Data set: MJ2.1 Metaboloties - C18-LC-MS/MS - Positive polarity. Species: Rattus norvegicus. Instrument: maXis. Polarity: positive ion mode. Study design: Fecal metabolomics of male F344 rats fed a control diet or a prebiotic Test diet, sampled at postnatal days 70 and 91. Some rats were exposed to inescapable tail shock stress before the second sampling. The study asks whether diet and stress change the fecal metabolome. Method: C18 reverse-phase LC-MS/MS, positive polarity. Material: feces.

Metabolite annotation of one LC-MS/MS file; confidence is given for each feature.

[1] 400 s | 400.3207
359.2943:100[C24H39O2+] 95.0854:77[C7H11+] 81.0701:62[C6H9+] 135.1168:56[C10H15+] 149.1325:49[C11H17+] 109.1013:43[C8H13+] 121.1012:41[C9H13+] 163.1482:40[C12H19+] 323.2722:37[C24H35+] 107.0856:36[C8H11+] 341.2848:29[C24H37O+] 177.1635:26[C13H21+] 195.1375:24[C12H19O2+] 147.1166:21[C11H15+] 175.1480:19[C13H19+] 133.1009:17[C10H13+] 189.1634:17[C14H21+] 249.1844:16[C16H25O2+] 203.1794:15[C15H23+] 83.0857:14[C6H11+] 159.1165:14[C12H15+] 213.1638:14[C16H21+] 93.0698:14[C7H9+] 181.1221:13[C11H17O2+] 69.0701:13[C5H9+] 217.1948:13[C16H25+] 235.1695:8[C15H23O2+] 191.1795:8[C14H23+] 137.1328:7[C10H17+] 187.1475:7[C14H19+] 231.2099:7[C17H27+] 245.2273:7[C18H29+] 67.0547:7[C5H7+] 123.1169:7[C9H15+] 161.1334:7[C12H17+] 229.1948:6[C17H25+]
ID: Composition C26H42NO2+; not identified further. Class: Steroids and steroid derivatives. Confidence 0.97.

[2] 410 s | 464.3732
411.3253:100[C28H43O2+] 393.3154:41[C28H41O+] 255.2103:16[C19H27+] 412.3296:16 149.0964:15 95.0856:11[C7H11+] 283.2425:11 165.0909:10 135.1168:10[C10H15+] 394.1976:9 149.1318:9[C11H17+] 147.1168:8[C11H15+] 81.0700:8[C6H9+] 107.0854:8[C8H11+] 109.1012:8[C8H13+] 161.1322:7[C12H17+] 215.1788:7[C16H23+] 375.3043:7[C28H39+] 121.1012:6[C9H13+] 395.1971:6 175.1480:5[C13H19+] 123.1167:5[C9H15+] 133.1013:5[C10H13+] 119.0858:4[C9H11+] 229.1963:4
ID: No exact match. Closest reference: ChenoDeoxyCholic acid, CC(CCC(=O)O)C1CCC2C3C(O)CC4CC(O)CCC4(C)C3CCC12C ([M+NH4]+ 410.3265), shifted by +54.0470 (+C4H6). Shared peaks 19, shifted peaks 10. That gives C28H46O4 ([M+NH4]+). The formula is firmer than the structure.

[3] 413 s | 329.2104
187.1116:100[C13H15O+] 329.2103:18[C21H29O3+ precursor] 269.1893:12[C19H25O+] 213.1264:9[C15H17O+] 227.1430:8[C16H19O+] 188.1147:6
ID: Composition C21H29O3+; not identified further. Class: Prenol lipids. Confidence 1.00.

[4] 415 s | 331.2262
149.0960:100[C10H13O+] 331.2262:98[C21H31O3+ precursor] 271.2049:45[C19H27O+] 175.1114:11[C12H15O+] 149.0602:8[C9H9O2+] 272.2123:7 109.1008:5[C8H13+] 67.0547:5[C5H7+] 91.0540:5[C7H7+] 163.9274:4 91.9842:4
ID: Composition C21H31O3+; not identified further. Confidence 1.00.

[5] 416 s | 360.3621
119.0854:100[C9H11+] 360.3616:49[C25H46N+ precursor] 240.2689:20[C16H34N+]
ID: Composition C25H46N+; not identified further. Class: Benzene and substituted derivatives. Confidence 1.00.

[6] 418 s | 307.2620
289.2514:100[C20H33O+] 307.2629:51[C20H35O2+ precursor] 135.0799:16[C9H11O+] 153.0908:8[C9H13O2+] 290.2562:8 289.2201:7 177.1271:7[C12H17O+] 95.0853:7[C7H11+] 121.1009:6[C9H13+] 83.0854:6[C6H11+] 149.0964:5[C10H13O+] 109.1013:5[C8H13+] 235.0077:5 57.0704:4[C4H9+] 163.1109:4[C11H15O+] 107.0852:4[C8H11+] 81.0696:4[C6H9+] 69.0700:4[C5H9+] 87.0176:4
ID: Ion C20H35O2+, likely [M+H]+ of C20H34O2; structure open. Confidence 0.85.

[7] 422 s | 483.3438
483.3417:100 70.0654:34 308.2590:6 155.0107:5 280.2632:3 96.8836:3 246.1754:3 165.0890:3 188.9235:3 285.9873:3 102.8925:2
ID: No annotation.

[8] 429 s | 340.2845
340.2843:100[C20H38NO3+ precursor] 298.2730:57[C18H36NO2+] 280.2631:32[C18H34NO+] 60.0449:20[C2H6NO+] 83.0857:15[C6H11+] 109.1012:12[C8H13+] 69.0701:11[C5H9+] 142.1586:6[C9H20N+] 95.0855:5[C7H11+] 81.0700:5[C6H9+] 263.2361:4[C18H31O+] 67.0546:4[C5H7+] 57.0704:4[C4H9+] 184.1692:3[C11H22NO+] 97.1012:3[C7H13+] 121.1014:3[C9H13+] 149.1331:3[C11H17+] 55.0547:3[C4H7+] 80.9481:3 111.1165:3[C8H15+] 178.1656:3 133.1010:3[C10H13+] 123.1170:3[C9H15+] 209.0833:3 154.0954:2 93.0698:2[C7H9+] 137.0961:2[C9H13O+] 140.1597:2 267.9793:2
ID: Composition C20H38NO3+; not identified further. Confidence 1.00.

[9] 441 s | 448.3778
413.3408:100[C28H45O2+] 121.1012:53[C9H13+] 395.3333:47 95.0855:46[C7H11+] 219.2104:36[C16H27+] 109.1008:31[C8H13+] 81.0699:30[C6H9+] 161.0959:29[C11H13O+] 107.0852:26[C8H11+] 135.1170:15[C10H15+] 177.0545:14[C10H9O3+] 273.2191:14 241.1589:14[C17H21O+] 123.1166:14[C9H15+] 147.1169:14[C11H15+] 83.0854:13[C6H11+] 151.0758:13[C9H11O2+] 411.3622:12 105.0699:11[C8H9+] 161.1329:11[C12H17+] 149.1324:11[C11H17+] 133.1010:11[C10H13+] 402.2506:10 57.0702:10[C4H9+] 119.0855:10[C9H11+] 97.1008:10[C7H13+] 93.0694:9[C7H9+] 301.2159:9 431.3495:9 133.0647:9[C9H9O+] 185.1318:9[C14H17+] 159.1172:8[C12H15+] 344.7319:8 414.3430:7 367.3362:7[C27H43+] 323.3129:7
ID: Ion C28H50NO3+, likely [M+NH4]+ of C28H46O3; structure open. Confidence 0.96.
Ranked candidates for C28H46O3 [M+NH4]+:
  CC(C)CCCC(C)C1CC=C2C(=O)CCC3C(C)C(O)CCC3(C)C(=O)CCC21C (0.07)
  4alpha-carboxy-5alpha-cholest-8-ene-3beta-ol, CC(C)CCCC(C)C1CCC2C3=C(CCC21C)C1(C)CCC(O)C(C(=O)O)C1CC3 (0.04)
  C=C1C(=CC=C2CCCC3(C)C2CCC3C(C)CCCC(C)(C)O)CC(O)CC1CO (0.04)
  other (0.85)

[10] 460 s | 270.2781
270.2789:100[C17H36NO+ precursor] 158.1543:32[C9H20NO+] 71.0858:28[C5H11+] 57.0705:16[C4H9+] 92.8750:7 63.0156:6 52.0303:6
ID: Ion C17H36NO+, likely [M+H]+ of C17H35NO; structure open. Confidence 0.96.
Ranked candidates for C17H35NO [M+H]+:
  N,N-bis(2-ethylhexyl)formamide, CCCCC(CC)CN(C=O)CC(CC)CCCC (0.28)
  N,N-dioctylformamide, CCCCCCCCN(C=O)CCCCCCCC (0.06)
  N-octylnonanamide, CCCCCCCCNC(=O)CCCCCCCC (0.04)
  other (0.62)

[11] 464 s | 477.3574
165.0909:100[C10H13O2+] 364.1766:23 149.0960:19[C10H13O+] 205.1222:10[C13H17O2+] 109.1012:9[C8H13+] 81.0701:8[C6H9+] 95.0853:8[C7H11+] 123.1169:8[C9H15+] 251.0465:8 441.3370:8[C29H45O3+] 135.1167:7[C10H15+] 57.0702:7[C4H9+] 252.0485:6 203.1055:6 307.1059:6 69.0702:6[C5H9+] 365.1783:6 191.1043:6 413.3424:6[C28H45O2+] 107.0857:5[C8H11+] 359.3036:5 424.2999:5 177.0909:5[C11H13O2+] 465.2061:5 121.1009:5[C9H13+] 83.0855:4[C6H11+]
ID: Ion C29H49O5+, likely [M+H]+ of C29H48O5; structure open. Class: Prenol lipids. Confidence 0.92.
Ranked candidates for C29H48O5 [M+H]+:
  CC1=C(C)C(=O)C(CCC(C)(O)CCCC(C)CCCC(C)CCCC(C)C(=O)O)=C(C)C1=O (0.12)
  Cc1c(C)c2c(c(C)c1O)C=CC(C)(CCCC(CO)CCCC(CO)CCCC(C)CO)O2 (0.04)
  Cc1c(C)c2c(c(C)c1O)CC(O)C(C)(CCCC(C)CCCC(C)CCCC(C)C(=O)O)O2 (in silico) (0.03)
  Cc1c(C)c2c(c(C)c1O)CCC(C)(CCCC(C)CCCC(C)(O)CCCC(C)C(=O)O)O2 (in silico) (0.03)
  other (0.78)

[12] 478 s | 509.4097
509.4097:100[C33H53N2O2+ precursor] 491.3996:24[C33H51N2O+] 141.0728:4 316.1401:4 108.0582:3 55.9710:3
ID: Composition C33H53N2O2+; not identified further. Confidence 0.93.
Ranked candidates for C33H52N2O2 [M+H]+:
  Cc1ncc2c(n1)C(C)(C)C1CCC3(C)C(CC(O)C4C(C5(C)CCCC(C)(C)O5)CCC43C)C1(C)C2 (0.27)
  CC(C)CCCC(C)C1CCC2C3CC=C4CC(C(CC(=O)O)c5cnc[nH]5)CCC4(C)C3CCC12C (0.09)
  CC(C)=CCCC(C)(O)C1CCC2(C)C1C(O)CC1C3(C)Cc4cnc(C)nc4C(C)(C)C3CCC12C (0.09)
  CC(CCCNCc1ccncc1)C1CCC2(C)C3CC=C4C(CCC(O)C4(C)C)C3(C)C(O)CC12C (0.03)
  other (0.52)

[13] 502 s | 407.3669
407.3677:100[C30H47+ precursor] 81.0700:74[C6H9+] 95.0855:59[C7H11+] 109.1010:49[C8H13+] 69.0703:41[C5H9+] 123.1169:38[C9H15+] 121.1012:33[C9H13+] 147.1167:33[C11H15+] 107.0856:31[C8H11+] 135.1170:30[C10H15+] 149.1327:25[C11H17+] 187.1477:22[C14H19+] 173.1321:22[C13H17+] 161.1325:21[C12H17+] 159.1168:21[C12H15+] 105.0696:21[C8H9+] 133.1009:19[C10H13+] 229.1949:12[C17H25+] 119.0856:12[C9H11+] 137.1324:12[C10H17+] 201.1636:11[C15H21+] 175.1484:10[C13H19+] 93.0698:10[C7H9+] 145.1007:9[C11H13+] 227.1793:9[C17H23+] 157.1018:9[C12H13+] 83.0856:9[C6H11+] 185.1322:8[C14H17+] 215.1800:8[C16H23+] 177.1631:8[C13H21+] 283.2430:8[C21H31+] 269.2276:8 203.1786:8[C15H23+] 189.1638:7[C14H21+] 171.1162:7[C13H15+] 199.1474:7[C15H19+]
ID: Composition C30H47+; not identified further. Confidence 0.97.

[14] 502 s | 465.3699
465.3699:100[C30H50NaO2+ precursor] 313.2498:24[C20H34NaO+] 247.2025:3[C15H28NaO+] 92.0379:3
ID: Composition C30H50NaO2+; not identified further. Confidence 0.92.

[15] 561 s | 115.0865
73.0763:100[C3H9N2+] 59.0608:61[C2H7N2+] 56.0500:32[C3H6N+] 70.0655:19[C4H8N+] 60.0448:17[C2H6NO+] 74.0603:16[C3H8NO+] 115.0867:14[C5H11N2O+ precursor] 72.0810:8[C4H10N+] 74.0967:6
ID: Ion C5H11N2O+, likely [M+H]+ of C5H10N2O; structure open. Confidence 0.90.
Ranked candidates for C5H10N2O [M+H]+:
  N-(1-aminopropylidene)acetamide, CCC(N)=NC(C)=O (0.08)
  N-ethanimidoyl-N-methylacetamide, CC(=N)N(C)C(C)=O (0.05)
  other (0.87)
